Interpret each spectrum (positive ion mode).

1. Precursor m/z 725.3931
big peaks | 725.3929 [C40H50FN8O4+ precursor]
small peaks | 189.1275; 215.1278; 216.1310 [C15H17F+•]; 239.0641; 245.1405 [C10H18FN4O2+]; 365.1904; 373.1849; 379.2070; 538.2882; 543.2788; 623.8459; 722.4543; 723.4183
Result: Best formula C40H49FN8O4 as [M+H]+; not identified further. Retention 220 s.

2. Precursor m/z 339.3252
big peaks | 83.0847 [C6H11+]; 85.1018 [C6H13+]; 95.0872; 109.0992; 123.1165 [C9H15+]; 303.3031 [C22H39+ loss of 2 H2O]; 321.3155 [C22H41O+ loss of H2O]
mid-size peaks | 107.0846 [C8H11+]; 121.1013 [C9H13+]; 135.1161 [C10H15+]; 149.1320 [C11H17+ loss of C11H26O2]; 168.1449; 177.1602; 185.1553
Result: The ion is C22H43O2+. Class: Fatty Acyls. (p = 1.00). Retention 447 s.

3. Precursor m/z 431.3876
big peaks | 413.3771 [C29H49O+ loss of H2O]
mid-size peaks | 159.1123; 395.3705; 396.3722; 414.3797; 425.3057; 431.3874 [C29H51O2+ precursor]
small peaks | 123.1183; 135.1149; 145.0954; 201.1629 [C15H21+]; 241.1920; 297.2486; 415.3870
Result: The ion is C29H51O2+. (p = 0.97). Retention 465 s.

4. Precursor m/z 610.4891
big peaks | 311.2938 [C20H39O2+]
mid-size peaks | 312.2972; 593.4638 [C32H65O9+ loss of NH3]; 610.4892 [C32H68NO9+ precursor]
small peaks | 89.0602; 177.1110; 313.3001; 331.1706; 425.3406; 549.4346 [C30H61O8+ loss of C2H7NO]; 594.4650
Result: The ion is C32H68NO9+. Another ion of the same compound would help confirm this. (p = 0.97). Retention 478 s.
